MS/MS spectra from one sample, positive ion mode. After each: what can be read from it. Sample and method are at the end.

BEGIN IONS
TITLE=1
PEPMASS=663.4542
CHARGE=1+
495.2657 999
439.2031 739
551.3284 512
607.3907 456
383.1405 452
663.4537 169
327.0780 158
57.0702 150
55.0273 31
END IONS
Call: Ion formula C42H64O4P+; adduct and structure open. Class: Organic phosphoric acids and derivatives. Retention 0.9 min. Collision energy 30.
Assigned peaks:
- 57.0702 = C4H9+
- 327.0780 = C18H16O4P+
- 383.1405 = C22H24O4P+
- 439.2031 = C26H32O4P+
- 495.2657 = C30H40O4P+ loss of C12H24
- 551.3284 = C34H48O4P+ loss of C8H16
- 607.3907 = C38H56O4P+ loss of C4H8
- 663.4537 = precursor

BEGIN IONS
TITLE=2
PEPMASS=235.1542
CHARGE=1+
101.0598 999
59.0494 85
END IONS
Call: Ion formula C11H23O5+; adduct and structure open. Retention 1.0 min. Collision energy 30.
Assigned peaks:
- 59.0494 = C3H7O+ loss of C8H16O4
- 101.0598 = C5H9O2+ loss of C6H14O3

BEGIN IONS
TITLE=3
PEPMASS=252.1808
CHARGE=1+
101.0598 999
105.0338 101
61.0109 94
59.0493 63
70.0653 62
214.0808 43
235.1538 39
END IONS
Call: Ion formula C11H26NO5+; adduct and structure open. Retention 1.0 min. Collision energy 30.
Assigned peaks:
- 59.0493 = C3H7O+ loss of C8H19NO4
- 101.0598 = C5H9O2+ loss of C6H17NO3
- 105.0338 = C7H5O+ loss of C4H21NO4

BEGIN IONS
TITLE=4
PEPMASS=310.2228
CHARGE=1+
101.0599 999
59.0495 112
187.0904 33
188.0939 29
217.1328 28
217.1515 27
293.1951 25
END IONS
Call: C14H32NO6+; most likely C14H28O6 as [M+NH4]+. No structure assigned. Retention 1.0 min. Collision energy 30.
Assigned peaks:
- 59.0495 = C3H7O+
- 101.0599 = C5H9O2+

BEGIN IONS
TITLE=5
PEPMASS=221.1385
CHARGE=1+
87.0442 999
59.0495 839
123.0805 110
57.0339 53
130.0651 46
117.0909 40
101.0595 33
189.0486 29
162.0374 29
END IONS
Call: C10H21O5+; most likely C10H20O5 as [M+H]+. No structure assigned. Retention 1.0 min. Collision energy 30.
Assigned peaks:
- 57.0339 = C3H5O+ loss of C7H16O4
- 59.0495 = C3H7O+ loss of C7H14O4
- 87.0442 = C4H7O2+ loss of C6H14O3
- 123.0805 = C8H11O+ loss of C2H10O4

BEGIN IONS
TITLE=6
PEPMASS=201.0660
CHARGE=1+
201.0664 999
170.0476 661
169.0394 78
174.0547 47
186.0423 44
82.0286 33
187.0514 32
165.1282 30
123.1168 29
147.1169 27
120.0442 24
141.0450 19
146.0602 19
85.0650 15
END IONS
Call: Ion formula C11H9N2O2+; adduct and structure open. Retention 1.0 min. Collision energy 30.
Assigned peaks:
- 82.0286 = C4H4NO+ loss of C7H5NO
- 170.0476 = C10H6N2O+•
- 174.0547 = C10H8NO2+ loss of HCN
- 201.0664 = precursor

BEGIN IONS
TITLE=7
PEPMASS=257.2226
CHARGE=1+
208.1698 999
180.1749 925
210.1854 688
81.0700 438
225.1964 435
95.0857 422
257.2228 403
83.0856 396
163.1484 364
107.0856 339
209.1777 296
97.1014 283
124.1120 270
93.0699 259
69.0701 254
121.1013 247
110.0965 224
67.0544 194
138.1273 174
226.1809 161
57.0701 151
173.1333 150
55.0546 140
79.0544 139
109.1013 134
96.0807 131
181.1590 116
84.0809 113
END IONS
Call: Ion formula C14H29N2O2+; adduct and structure open. Another ion of the same compound would help confirm this. Retention 1.0 min. Collision energy 30.
Assigned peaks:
- 55.0546 = C4H7+
- 57.0701 = C4H9+
- 67.0544 = C5H7+ loss of C9H22N2O2
- 69.0701 = C5H9+ loss of C9H20N2O2
- 79.0544 = C6H7+ loss of C8H22N2O2
- 81.0700 = C6H9+ loss of C8H20N2O2
- 83.0856 = C6H11+ loss of C8H18N2O2
- 84.0809 = C5H10N+ loss of C9H19NO2
- 93.0699 = C7H9+ loss of C7H20N2O2
- 95.0857 = C7H11+ loss of C7H18N2O2
- 96.0807 = C6H10N+ loss of C8H19NO2
- 97.1014 = C7H13+ loss of C7H16N2O2
- 107.0856 = C8H11+ loss of C6H18N2O2
- 109.1013 = C8H13+ loss of C6H16N2O2
- 110.0965 = C7H12N+ loss of C7H17NO2
- 121.1013 = C9H13+ loss of C5H16N2O2
- 124.1120 = C8H14N+ loss of C6H15NO2
- 138.1273 = C9H16N+ loss of C5H13NO2
- 163.1484 = C12H19+ loss of C2H10N2O2
- 180.1749 = C12H22N+ loss of C2H7NO2
- 181.1590 = C12H21O+ loss of C2H8N2O
- 208.1698 = C13H22NO+ loss of CH7NO
- 210.1854 = C13H24NO+ loss of CH5NO
- 225.1964 = C13H25N2O+ loss of CH4O
- 226.1809 = C13H24NO2+ loss of CH5N
- 257.2228 = precursor

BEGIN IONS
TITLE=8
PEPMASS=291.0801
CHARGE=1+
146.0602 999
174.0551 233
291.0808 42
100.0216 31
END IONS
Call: C14H15N2O3S+; most likely C14H14N2O3S as [M+H]+. No structure assigned. Retention 1.0 min. Collision energy 30.
Assigned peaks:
- 146.0602 = C9H8NO+ loss of C5H7NO2S
- 174.0551 = C10H8NO2+ loss of C4H7NOS
- 291.0808 = precursor

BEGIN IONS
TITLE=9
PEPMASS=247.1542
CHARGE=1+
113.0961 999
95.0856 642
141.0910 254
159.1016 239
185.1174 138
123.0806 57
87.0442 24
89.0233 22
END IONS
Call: Ion formula C12H23O5+; adduct and structure open. Retention 1.0 min. Collision energy 30.
Assigned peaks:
- 95.0856 = C7H11+ loss of C5H12O5
- 113.0961 = C7H13O+ loss of C5H10O4
- 123.0806 = C8H11O+ loss of C4H12O4
- 141.0910 = C8H13O2+ loss of C4H10O3
- 159.1016 = C8H15O3+ loss of C4H8O2
- 185.1174 = C10H17O3+ loss of C2H6O2

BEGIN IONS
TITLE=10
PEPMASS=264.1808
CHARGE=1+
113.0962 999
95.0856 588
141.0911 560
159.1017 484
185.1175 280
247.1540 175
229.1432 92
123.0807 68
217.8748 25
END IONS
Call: C12H26NO5+; most likely C12H22O5 as [M+NH4]+. No structure assigned. Retention 1.0 min. Collision energy 30.
Assigned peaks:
- 95.0856 = C7H11+ loss of C5H15NO5
- 113.0962 = C7H13O+ loss of C5H13NO4
- 123.0807 = C8H11O+ loss of C4H15NO4
- 141.0911 = C8H13O2+ loss of C4H13NO3
- 159.1017 = C8H15O3+ loss of C4H11NO2
- 185.1175 = C10H17O3+ loss of C2H9NO2
- 229.1432 = C12H21O4+ loss of H2O + NH3
- 247.1540 = C12H23O5+ loss of NH3

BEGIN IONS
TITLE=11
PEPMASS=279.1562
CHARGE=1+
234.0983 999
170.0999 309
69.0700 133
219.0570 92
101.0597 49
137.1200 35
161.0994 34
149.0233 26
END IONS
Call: Level 4: C12H26N2OS2 | [M+H]+. Retention 1.0 min. Collision energy 30.
Assigned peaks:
- 69.0700 = C5H9+
- 170.0999 = C9H16NS+ loss of C3H11NOS
- 234.0983 = C10H20NOS2+ loss of C2H7N

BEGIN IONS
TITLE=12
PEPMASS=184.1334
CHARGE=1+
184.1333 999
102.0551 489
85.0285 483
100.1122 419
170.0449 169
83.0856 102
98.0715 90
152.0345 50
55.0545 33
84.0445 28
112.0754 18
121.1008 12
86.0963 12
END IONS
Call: Ion formula C10H18NO2+; adduct and structure open. Retention 1.0 min. Collision energy 30.
Assigned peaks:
- 55.0545 = C4H7+ loss of C6H11NO2
- 83.0856 = C6H11+ loss of C4H7NO2
- 84.0445 = C4H6NO+ loss of C6H12O
- 85.0285 = C4H5O2+ loss of C6H13N
- 100.1122 = C6H14N+ loss of C4H4O2
- 102.0551 = C4H8NO2+ loss of C6H10
- 184.1333 = precursor

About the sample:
Species: Arabidopsis thaliana
MS platform: Thermo Q Exactive HF hybrid Orbitrap
Method: HILIC amide, positive mode
Material: plant tissue
Project: Arabidopsis Nit1 knockout metabolomics
Repository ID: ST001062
